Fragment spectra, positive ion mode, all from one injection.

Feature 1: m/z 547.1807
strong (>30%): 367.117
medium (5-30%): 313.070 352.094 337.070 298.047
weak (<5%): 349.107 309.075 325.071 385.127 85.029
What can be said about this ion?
Likely formula C27H30O12 ([M+H]+, ion C27H31O12+). Likely class: Isoflavonoids. (p = 0.99). Energy setting: 27.5.
Peaks: m/z 367.117 C21H19O6+; m/z 337.070 C19H13O6+; m/z 313.070 C17H13O6+

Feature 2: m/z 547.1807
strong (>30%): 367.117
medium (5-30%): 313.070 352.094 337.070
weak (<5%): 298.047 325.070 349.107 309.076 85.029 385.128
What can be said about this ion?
Likely formula C27H30O12 ([M+H]+, ion C27H31O12+). Likely class: Isoflavonoids. (p = 0.99). Energy setting: 27.5.
Peaks: m/z 367.117 C21H19O6+; m/z 337.070 C19H13O6+; m/z 313.070 C17H13O6+

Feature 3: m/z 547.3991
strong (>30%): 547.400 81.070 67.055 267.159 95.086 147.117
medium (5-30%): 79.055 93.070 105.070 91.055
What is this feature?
Ion formula C33H55O6+; adduct and structure open. (p = 0.97). Energy setting: 27.5.
Peaks: m/z 547.400 precursor; m/z 267.159 C15H23O4+; m/z 147.117 C11H15+; m/z 105.070 C8H9+; m/z 95.086 C7H11+; m/z 93.070 C7H9+; m/z 91.055 C7H7+; m/z 81.070 C6H9+; m/z 79.055 C6H7+; m/z 67.055 C5H7+

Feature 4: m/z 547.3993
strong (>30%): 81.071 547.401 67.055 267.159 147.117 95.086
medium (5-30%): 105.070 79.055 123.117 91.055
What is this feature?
Ion formula C33H55O6+; adduct and structure open. (p = 0.97). Energy setting: 27.5.
Peaks: m/z 547.401 precursor; m/z 267.159 C15H23O4+; m/z 147.117 C11H15+; m/z 123.117 C9H15+; m/z 105.070 C8H9+; m/z 95.086 C7H11+; m/z 91.055 C7H7+; m/z 81.071 C6H9+; m/z 79.055 C6H7+; m/z 67.055 C5H7+

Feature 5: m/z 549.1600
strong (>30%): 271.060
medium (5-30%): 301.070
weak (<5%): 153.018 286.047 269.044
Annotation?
Likely formula C26H28O13 ([M+H]+, ion C26H29O13+). (p = 0.97). Energy setting: 27.5.
Peaks: m/z 301.070 C16H13O6+; m/z 271.060 C15H11O5+; m/z 153.018 C7H5O4+

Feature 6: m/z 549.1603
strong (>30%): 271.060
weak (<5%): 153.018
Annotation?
Ion formula C26H29O13+; adduct and structure open. (p = 0.96). Energy setting: 27.5.
Peaks: m/z 271.060 C15H11O5+
Possible structures for C26H28O13 [M+H]+ (probability): CC1OC(Oc2cc(O)c3c(=O)cc(-c4ccc(O)cc4)oc3c2)C(O)C(O)C1OC1OCC(O)C(O)C1O 0.13; O=c1cc(-c2ccc(O)cc2)oc2cc(OC3OC(CO)C(C4OCC(O)(CO)C4O)C(O)C3O)cc(O)c12 0.09; CC1OC(Oc2ccc3c(=O)c(OC4OCC(O)(CO)C4O)c(-c4ccc(O)cc4)oc3c2)C(O)C(O)C1O 0.03; something else 0.75

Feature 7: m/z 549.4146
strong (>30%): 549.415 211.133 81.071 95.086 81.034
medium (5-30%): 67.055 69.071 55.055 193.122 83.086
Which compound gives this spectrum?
Ion formula C33H57O6+; adduct and structure open. Likely class: Glycerolipids. (p = 0.98). Energy setting: 27.5.
Peaks: m/z 549.415 precursor; m/z 211.133 C12H19O3+; m/z 193.122 C12H17O2+; m/z 95.086 C7H11+; m/z 83.086 C6H11+; m/z 81.071 C6H9+; m/z 81.034 C5H5O+; m/z 69.071 C5H9+; m/z 67.055 C5H7+; m/z 55.055 C4H7+

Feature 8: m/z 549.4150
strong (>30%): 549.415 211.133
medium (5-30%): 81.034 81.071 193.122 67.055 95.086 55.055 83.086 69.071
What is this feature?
Ion formula C33H57O6+; adduct and structure open. Likely class: Glycerolipids. (p = 0.98). Energy setting: 27.5.
Peaks: m/z 549.415 precursor; m/z 211.133 C12H19O3+; m/z 193.122 C12H17O2+; m/z 95.086 C7H11+; m/z 83.086 C6H11+; m/z 81.071 C6H9+; m/z 81.034 C5H5O+; m/z 69.071 C5H9+; m/z 67.055 C5H7+; m/z 55.055 C4H7+

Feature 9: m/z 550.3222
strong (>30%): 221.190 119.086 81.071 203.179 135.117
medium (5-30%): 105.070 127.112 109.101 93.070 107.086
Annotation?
Likely formula C26H44O11 ([M+NH4]+, ion C26H48NO11+). (p = 0.99). Energy setting: 27.5.
Peaks: m/z 221.190 C15H25O+; m/z 203.179 C15H23+; m/z 135.117 C10H15+; m/z 127.112 C8H15O+; m/z 119.086 C9H11+; m/z 109.101 C8H13+; m/z 107.086 C8H11+; m/z 105.070 C8H9+; m/z 93.070 C7H9+; m/z 81.071 C6H9+

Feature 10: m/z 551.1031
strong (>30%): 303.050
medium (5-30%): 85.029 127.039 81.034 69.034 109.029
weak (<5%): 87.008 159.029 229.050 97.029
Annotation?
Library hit: Quercetin 3-O-malonylglucoside; C24H22O15; [M+H]+; O=C(O)CC(=O)OCC1OC(Oc2c(-c3ccc(O)c(O)c3)oc3cc(O)cc(O)c3c2=O)C(O)C(O)C1O. Stereochemistry is not determined. (Phenylpropanoids and polyketides / Flavonoids). Energy setting: 27.5.
Peaks: m/z 303.050 C15H11O7+; m/z 229.050 C13H9O4+; m/z 159.029 C6H7O5+; m/z 127.039 C6H7O3+; m/z 109.029 C6H5O2+; m/z 97.029 C5H5O2+; m/z 87.008 C3H3O3+; m/z 85.029 C4H5O2+; m/z 81.034 C5H5O+; m/z 69.034 C4H5O+

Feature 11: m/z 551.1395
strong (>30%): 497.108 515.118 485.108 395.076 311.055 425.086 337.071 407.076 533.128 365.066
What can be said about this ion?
Likely formula C25H26O14 ([M+H]+, ion C25H27O14+). (p = 0.96). Energy setting: 27.5.
Peaks: m/z 533.128 C25H25O13+ (loss of H2O); m/z 515.118 C25H23O12+ (loss of 2 H2O); m/z 497.108 C25H21O11+ (loss of 3 H2O); m/z 485.108 C24H21O11+ (loss of CH6O3); m/z 425.086 C22H17O9+; m/z 407.076 C22H15O8+; m/z 337.071 C19H13O6+; m/z 311.055 C17H11O6+
Possible structures for C25H26O14 [M+H]+ (probability): 6,8-Di-C-arabionopyranosylluteolin, O=c1cc(-c2ccc(O)c(O)c2)oc2c(C3OCC(O)C(O)C3O)c(O)c(C3OCC(O)C(O)C3O)c(O)c12 0.20; something else 0.80

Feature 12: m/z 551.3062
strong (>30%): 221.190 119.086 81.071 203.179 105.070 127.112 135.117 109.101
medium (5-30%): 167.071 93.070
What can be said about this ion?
Likely formula C26H46O12 ([M+H]+, ion C26H47O12+). (p = 0.95). Energy setting: 27.5.
Peaks: m/z 221.190 C15H25O+; m/z 203.179 C15H23+; m/z 167.071 C9H11O3+; m/z 135.117 C10H15+; m/z 127.112 C8H15O+; m/z 119.086 C9H11+; m/z 109.101 C8H13+; m/z 105.070 C8H9+; m/z 93.070 C7H9+; m/z 81.071 C6H9+

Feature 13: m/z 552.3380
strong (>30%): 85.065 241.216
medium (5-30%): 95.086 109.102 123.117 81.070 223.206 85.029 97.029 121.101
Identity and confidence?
Likely formula C26H46O11 ([M+NH4]+, ion C26H50NO11+). (p = 0.96). Energy setting: 27.5.
Peaks: m/z 241.216 C15H29O2+; m/z 223.206 C15H27O+; m/z 123.117 C9H15+; m/z 121.101 C9H13+; m/z 109.102 C8H13+; m/z 97.029 C5H5O2+; m/z 95.086 C7H11+; m/z 85.065 C5H9O+; m/z 85.029 C4H5O2+; m/z 81.070 C6H9+

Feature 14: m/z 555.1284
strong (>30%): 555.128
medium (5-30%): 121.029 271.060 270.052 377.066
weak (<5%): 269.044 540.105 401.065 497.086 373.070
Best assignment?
Likely formula C31H22O10 ([M+H]+, ion C31H23O10+). (p = 0.95). Energy setting: 27.5.
Peaks: m/z 555.128 precursor; m/z 540.105 C30H20O10+•; m/z 497.086 C28H17O9+ (loss of C3H6O); m/z 401.065 C23H13O7+; m/z 377.066 C21H13O7+; m/z 373.070 C22H13O6+; m/z 271.060 C15H11O5+; m/z 270.052 C15H10O5+•; m/z 269.044 C15H9O5+; m/z 121.029 C7H5O2+

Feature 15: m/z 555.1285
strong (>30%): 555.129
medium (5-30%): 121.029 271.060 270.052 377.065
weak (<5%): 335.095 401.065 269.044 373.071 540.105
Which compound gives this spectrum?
Likely formula C31H22O10 ([M+H]+, ion C31H23O10+). (p = 0.95). Energy setting: 27.5.
Peaks: m/z 555.129 precursor; m/z 540.105 C30H20O10+•; m/z 401.065 C23H13O7+; m/z 377.065 C21H13O7+; m/z 373.071 C22H13O6+; m/z 271.060 C15H11O5+; m/z 270.052 C15H10O5+•; m/z 269.044 C15H9O5+; m/z 121.029 C7H5O2+

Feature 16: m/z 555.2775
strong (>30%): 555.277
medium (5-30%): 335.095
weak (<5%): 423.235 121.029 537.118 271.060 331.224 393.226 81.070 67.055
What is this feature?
Likely formula C26H44O11 ([M+Na]+, ion C26H44NaO11+). (p = 0.92). Energy setting: 27.5.
Peaks: m/z 555.277 precursor; m/z 423.235 C21H36NaO7+; m/z 393.226 C20H34NaO6+; m/z 335.095 C11H20NaO10+; m/z 331.224 C19H32NaO3+; m/z 271.060 C15H11O5+; m/z 121.029 C7H5O2+; m/z 81.070 C6H9+; m/z 67.055 C5H7+

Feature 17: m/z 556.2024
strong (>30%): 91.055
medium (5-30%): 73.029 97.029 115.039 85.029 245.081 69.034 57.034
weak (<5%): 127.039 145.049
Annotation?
Likely formula C25H30O13 ([M+NH4]+, ion C25H34NO13+). (p = 0.99). Energy setting: 27.5.
Peaks: m/z 245.081 C14H13O4+; m/z 127.039 C6H7O3+; m/z 115.039 C5H7O3+; m/z 97.029 C5H5O2+; m/z 91.055 C7H7+; m/z 85.029 C4H5O2+; m/z 73.029 C3H5O2+; m/z 69.034 C4H5O+; m/z 57.034 C3H5O+
Possible structures for C25H30O13 [M+NH4]+ (probability): O=C(OCc1ccccc1)c1cc(O)ccc1OC1OC(COC2OCC(O)C(O)C2O)C(O)C(O)C1O (in silico) 0.08; O=C(OCc1ccccc1)c1c(O)cccc1OC1OC(COC2OCC(O)C(O)C2O)C(O)C(O)C1O (in silico) 0.05; O=C(OCc1ccccc1)c1ccc(OC2OC(COC3OCC(O)C(O)C3O)C(O)C(O)C2O)cc1O 0.04; something else 0.83

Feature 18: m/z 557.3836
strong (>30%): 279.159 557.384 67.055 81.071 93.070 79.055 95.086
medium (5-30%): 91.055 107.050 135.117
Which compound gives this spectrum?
Ion formula C34H53O6+; adduct and structure open. (p = 0.97). Energy setting: 27.5.
Peaks: m/z 557.384 precursor; m/z 279.159 C16H23O4+; m/z 135.117 C10H15+; m/z 107.050 C7H7O+; m/z 95.086 C7H11+; m/z 93.070 C7H9+; m/z 91.055 C7H7+; m/z 81.071 C6H9+; m/z 79.055 C6H7+; m/z 67.055 C5H7+

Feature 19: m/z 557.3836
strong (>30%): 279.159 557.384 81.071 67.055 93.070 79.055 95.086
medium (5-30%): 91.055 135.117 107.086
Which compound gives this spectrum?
Ion formula C34H53O6+; adduct and structure open. (p = 0.97). Energy setting: 27.5.
Peaks: m/z 557.384 precursor; m/z 279.159 C16H23O4+; m/z 135.117 C10H15+; m/z 107.086 C8H11+; m/z 95.086 C7H11+; m/z 93.070 C7H9+; m/z 91.055 C7H7+; m/z 81.071 C6H9+; m/z 79.055 C6H7+; m/z 67.055 C5H7+

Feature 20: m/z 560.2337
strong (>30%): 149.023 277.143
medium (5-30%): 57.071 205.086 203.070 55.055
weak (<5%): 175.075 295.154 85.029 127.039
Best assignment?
Likely formula C25H34O13 ([M+NH4]+, ion C25H38NO13+). (p = 0.98). Energy setting: 27.5.
Peaks: m/z 295.154 C16H23O5+; m/z 277.143 C16H21O4+; m/z 205.086 C12H13O3+; m/z 203.070 C12H11O3+; m/z 175.075 C11H11O2+; m/z 149.023 C8H5O3+; m/z 57.071 C4H9+; m/z 55.055 C4H7+

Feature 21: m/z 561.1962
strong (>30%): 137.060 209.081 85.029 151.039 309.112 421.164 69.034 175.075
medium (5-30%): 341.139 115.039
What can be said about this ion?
Ion formula C28H33O12+; adduct and structure open. (p = 0.96). Energy setting: 27.5.
Peaks: m/z 421.164 C25H25O6+; m/z 341.139 C20H21O5+; m/z 309.112 C19H17O4+; m/z 209.081 C11H13O4+; m/z 175.075 C11H11O2+; m/z 151.039 C8H7O3+; m/z 137.060 C8H9O2+; m/z 115.039 C5H7O3+; m/z 85.029 C4H5O2+; m/z 69.034 C4H5O+

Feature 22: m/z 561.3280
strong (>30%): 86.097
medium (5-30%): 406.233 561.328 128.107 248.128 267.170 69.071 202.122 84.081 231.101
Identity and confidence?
Likely formula C29H44N4O7 ([M+H]+, ion C29H45N4O7+). Likely class: Carboxylic acids and derivatives. (p = 0.97). Energy setting: 27.5.
Peaks: m/z 561.328 precursor; m/z 406.233 C21H32N3O5+; m/z 267.170 C14H23N2O3+; m/z 248.128 C14H18NO3+; m/z 231.101 C14H15O3+; m/z 202.122 C13H16NO+; m/z 128.107 C7H14NO+; m/z 86.097 C5H12N+; m/z 84.081 C5H10N+; m/z 69.071 C5H9+

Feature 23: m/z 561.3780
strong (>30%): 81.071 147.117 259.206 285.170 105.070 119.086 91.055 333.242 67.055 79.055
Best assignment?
Ion formula C33H53O7+; adduct and structure open. (p = 0.98). Energy setting: 27.5.
Peaks: m/z 333.242 C21H33O3+; m/z 285.170 C15H25O5+; m/z 259.206 C18H27O+; m/z 147.117 C11H15+; m/z 119.086 C9H11+; m/z 105.070 C8H9+; m/z 91.055 C7H7+; m/z 81.071 C6H9+; m/z 79.055 C6H7+; m/z 67.055 C5H7+

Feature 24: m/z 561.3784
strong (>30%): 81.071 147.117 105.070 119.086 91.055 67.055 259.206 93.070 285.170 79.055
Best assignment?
Ion formula C33H53O7+; adduct and structure open. (p = 0.98). Energy setting: 27.5.
Peaks: m/z 285.170 C15H25O5+; m/z 259.206 C18H27O+; m/z 147.117 C11H15+; m/z 119.086 C9H11+; m/z 105.070 C8H9+; m/z 93.070 C7H9+; m/z 91.055 C7H7+; m/z 81.071 C6H9+; m/z 79.055 C6H7+; m/z 67.055 C5H7+

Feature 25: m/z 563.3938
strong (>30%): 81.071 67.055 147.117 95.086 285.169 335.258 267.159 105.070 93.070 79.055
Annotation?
Ion formula C33H55O7+; adduct and structure open. (p = 0.98). Energy setting: 27.5.
Peaks: m/z 335.258 C21H35O3+; m/z 285.169 C15H25O5+; m/z 267.159 C15H23O4+; m/z 147.117 C11H15+; m/z 105.070 C8H9+; m/z 95.086 C7H11+; m/z 93.070 C7H9+; m/z 81.071 C6H9+; m/z 79.055 C6H7+; m/z 67.055 C5H7+

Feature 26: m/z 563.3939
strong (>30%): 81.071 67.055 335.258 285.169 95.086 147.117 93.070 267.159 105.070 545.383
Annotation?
Ion formula C33H55O7+; adduct and structure open. (p = 0.98). Energy setting: 27.5.
Peaks: m/z 545.383 C33H53O6+ (loss of H2O); m/z 335.258 C21H35O3+; m/z 285.169 C15H25O5+; m/z 267.159 C15H23O4+; m/z 147.117 C11H15+; m/z 105.070 C8H9+; m/z 95.086 C7H11+; m/z 93.070 C7H9+; m/z 81.071 C6H9+; m/z 67.055 C5H7+

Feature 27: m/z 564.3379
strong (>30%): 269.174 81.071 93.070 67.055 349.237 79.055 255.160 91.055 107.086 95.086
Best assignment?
Likely formula C27H46O11 ([M+NH4]+, ion C27H50NO11+). (p = 0.94). Energy setting: 27.5.
Peaks: m/z 269.174 C15H25O4+; m/z 255.160 C14H23O4+; m/z 107.086 C8H11+; m/z 95.086 C7H11+; m/z 93.070 C7H9+; m/z 91.055 C7H7+; m/z 81.071 C6H9+; m/z 79.055 C6H7+; m/z 67.055 C5H7+

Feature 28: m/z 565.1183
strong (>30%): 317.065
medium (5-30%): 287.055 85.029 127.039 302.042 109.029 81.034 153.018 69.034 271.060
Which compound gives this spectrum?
[M+H]+ of C25H24O15: Isorhamnetin 3-(6''-malonylglucoside), COc1cc(-c2oc3cc(O)cc(O)c3c(=O)c2OC2OC(COC(=O)CC(=O)O)C(O)C(O)C2O)ccc1O, or an isomer much like it. Likely class: Flavonoids. (p = 0.91). Energy setting: 27.5.
Peaks: m/z 317.065 C16H13O7+; m/z 287.055 C15H11O6+; m/z 271.060 C15H11O5+; m/z 153.018 C7H5O4+; m/z 127.039 C6H7O3+; m/z 109.029 C6H5O2+; m/z 85.029 C4H5O2+; m/z 81.034 C5H5O+; m/z 69.034 C4H5O+
Possible structures for C25H24O15 [M+H]+ (probability): Isorhamnetin 3-(6''-malonylglucoside), COc1cc(-c2oc3cc(O)cc(O)c3c(=O)c2OC2OC(COC(=O)CC(=O)O)C(O)C(O)C2O)ccc1O 0.48; something else 0.52

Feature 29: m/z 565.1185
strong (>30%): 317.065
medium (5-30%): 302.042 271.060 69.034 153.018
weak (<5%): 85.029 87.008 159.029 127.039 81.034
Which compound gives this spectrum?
[M+H]+ of C25H24O15: Isorhamnetin 3-(6''-malonylglucoside), COc1cc(-c2oc3cc(O)cc(O)c3c(=O)c2OC2OC(COC(=O)CC(=O)O)C(O)C(O)C2O)ccc1O, or an isomer much like it. (p = 0.91). Energy setting: 27.5.
Peaks: m/z 317.065 C16H13O7+; m/z 302.042 C15H10O7+•; m/z 271.060 C15H11O5+; m/z 159.029 C6H7O5+; m/z 153.018 C7H5O4+; m/z 127.039 C6H7O3+; m/z 87.008 C3H3O3+; m/z 85.029 C4H5O2+; m/z 81.034 C5H5O+; m/z 69.034 C4H5O+
Possible structures for C25H24O15 [M+H]+ (probability): Isorhamnetin 3-(6''-malonylglucoside), COc1cc(-c2oc3cc(O)cc(O)c3c(=O)c2OC2OC(COC(=O)CC(=O)O)C(O)C(O)C2O)ccc1O 0.48; something else 0.52

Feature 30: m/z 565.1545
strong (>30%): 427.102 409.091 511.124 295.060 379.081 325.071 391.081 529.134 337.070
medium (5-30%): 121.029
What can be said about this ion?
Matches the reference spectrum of Isoschaftoside. Formula C26H28O14, ion [M+H]+, structure O=c1cc(-c2ccc(O)cc2)oc2c(C3OC(CO)C(O)C(O)C3O)c(O)c(C3OCC(O)C(O)C3O)c(O)c12. Alternative with the same formula: Schaftoside (O=c1cc(-c2ccc(O)cc2)oc2c(C3OCC(O)C(O)C3O)c(O)c(C3OC(CO)C(O)C(O)C3O)c(O)c12). Compound class: Phenylpropanoids and polyketides / Flavonoids. Energy setting: 27.5.
Peaks: m/z 529.134 C26H25O12+ (loss of 2 H2O); m/z 511.124 C26H23O11+ (loss of 3 H2O); m/z 427.102 C22H19O9+; m/z 337.070 C19H13O6+; m/z 325.071 C18H13O6+; m/z 295.060 C17H11O5+; m/z 121.029 C7H5O2+

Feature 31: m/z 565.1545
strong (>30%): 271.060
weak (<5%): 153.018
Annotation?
Ion formula C26H29O14+; adduct and structure open. Likely class: Flavonoids. (p = 1.00). Energy setting: 27.5.
Peaks: m/z 271.060 C15H11O5+

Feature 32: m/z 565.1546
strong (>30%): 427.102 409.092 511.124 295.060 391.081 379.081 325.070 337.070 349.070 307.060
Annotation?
C26H28O14, seen as [M+H]+. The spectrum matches Isoschaftoside, O=c1cc(-c2ccc(O)cc2)oc2c(C3OC(CO)C(O)C(O)C3O)c(O)c(C3OCC(O)C(O)C3O)c(O)c12 (MSI level 2). Ambiguous: Schaftoside (O=c1cc(-c2ccc(O)cc2)oc2c(C3OCC(O)C(O)C3O)c(O)c(C3OC(CO)C(O)C(O)C3O)c(O)c12) fits too. Compound class: Phenylpropanoids and polyketides / Flavonoids. Energy setting: 27.5.
Peaks: m/z 511.124 C26H23O11+ (loss of 3 H2O); m/z 427.102 C22H19O9+; m/z 337.070 C19H13O6+; m/z 325.070 C18H13O6+; m/z 307.060 C18H11O5+; m/z 295.060 C17H11O5+

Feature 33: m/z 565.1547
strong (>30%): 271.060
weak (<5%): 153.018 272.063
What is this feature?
Ion formula C26H29O14+; adduct and structure open. (p = 1.00). Energy setting: 27.5.
Peaks: m/z 271.060 C15H11O5+

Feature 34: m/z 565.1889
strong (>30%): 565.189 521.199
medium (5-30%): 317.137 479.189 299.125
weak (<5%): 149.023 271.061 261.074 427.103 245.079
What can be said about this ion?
Likely formula C25H34O13 ([M+Na]+, ion C25H34NaO13+). (p = 0.91). Energy setting: 27.5.
Peaks: m/z 565.189 precursor; m/z 521.199 C24H34NaO11+ (loss of CO2); m/z 479.189 C22H32NaO10+ (loss of C3H2O3); m/z 427.103 C22H19O9+; m/z 317.137 C16H22NaO5+; m/z 299.125 C16H20NaO4+; m/z 271.061 C15H11O5+; m/z 261.074 C12H14NaO5+; m/z 245.079 C12H14NaO4+; m/z 149.023 C8H5O3+

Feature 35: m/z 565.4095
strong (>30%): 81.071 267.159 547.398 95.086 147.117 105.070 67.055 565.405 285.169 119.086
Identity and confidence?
Ion formula C33H57O7+; adduct and structure open. (p = 0.96). Energy setting: 27.5.
Peaks: m/z 565.405 precursor; m/z 547.398 C33H55O6+ (loss of H2O); m/z 285.169 C15H25O5+; m/z 267.159 C15H23O4+; m/z 147.117 C11H15+; m/z 119.086 C9H11+; m/z 105.070 C8H9+; m/z 95.086 C7H11+; m/z 81.071 C6H9+; m/z 67.055 C5H7+

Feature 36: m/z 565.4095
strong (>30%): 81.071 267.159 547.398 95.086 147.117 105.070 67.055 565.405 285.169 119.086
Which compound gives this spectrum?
Ion formula C33H57O7+; adduct and structure open. (p = 0.96). Energy setting: 27.5.
Peaks: m/z 565.405 precursor; m/z 547.398 C33H55O6+ (loss of H2O); m/z 285.169 C15H25O5+; m/z 267.159 C15H23O4+; m/z 147.117 C11H15+; m/z 119.086 C9H11+; m/z 105.070 C8H9+; m/z 95.086 C7H11+; m/z 81.071 C6H9+; m/z 67.055 C5H7+

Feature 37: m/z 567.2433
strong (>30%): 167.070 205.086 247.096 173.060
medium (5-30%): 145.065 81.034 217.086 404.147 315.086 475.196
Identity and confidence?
Likely formula C28H38O12 ([M+H]+, ion C28H39O12+). Likely class: Furanoid lignans. (p = 0.99). Energy setting: 27.5.
Peaks: m/z 475.196 C25H31O9+ (loss of C3H8O3); m/z 404.147 C21H24O8+•; m/z 315.086 C17H15O6+; m/z 247.096 C14H15O4+; m/z 217.086 C13H13O3+; m/z 205.086 C12H13O3+; m/z 173.060 C11H9O2+; m/z 167.070 C9H11O3+; m/z 145.065 C10H9O+; m/z 81.034 C5H5O+
Possible structures for C28H38O12 [M+H]+ (probability): COc1cc(C2OCC3C(c4cc(OC)c(OC(CO)CO)c(OC)c4)OCC23)cc(OC)c1OC(CO)CO (in silico) 0.12; something else 0.88

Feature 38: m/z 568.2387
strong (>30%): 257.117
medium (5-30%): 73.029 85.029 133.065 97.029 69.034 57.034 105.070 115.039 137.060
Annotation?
Likely formula C27H34O12 ([M+NH4]+, ion C27H38NO12+). Likely class: Stilbenes. (p = 1.00). Energy setting: 27.5.
Peaks: m/z 257.117 C16H17O3+; m/z 137.060 C8H9O2+; m/z 133.065 C9H9O+; m/z 115.039 C5H7O3+; m/z 105.070 C8H9+; m/z 97.029 C5H5O2+; m/z 85.029 C4H5O2+; m/z 73.029 C3H5O2+; m/z 69.034 C4H5O+; m/z 57.034 C3H5O+
Possible structures for C27H34O12 [M+NH4]+ (probability): COc1ccc(C=Cc2cc(OC)cc(OC3OC(COC4OCC(O)C(O)C4O)C(O)C(O)C3O)c2)cc1 (in silico) 0.20; COc1cc(C=Cc2ccc(OC3OC(COC4OCC(O)C(O)C4O)C(O)C(O)C3O)cc2)cc(OC)c1 (in silico) 0.03; something else 0.77

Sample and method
Organism listed for the study: Lespedeza thunbergii subsp. Formosa
Mass spectrometer: Q Exactive
Title: Reference metabolome of Lespedeza thunbergii subsp. Formosa, several tissues, redundant spectra removed
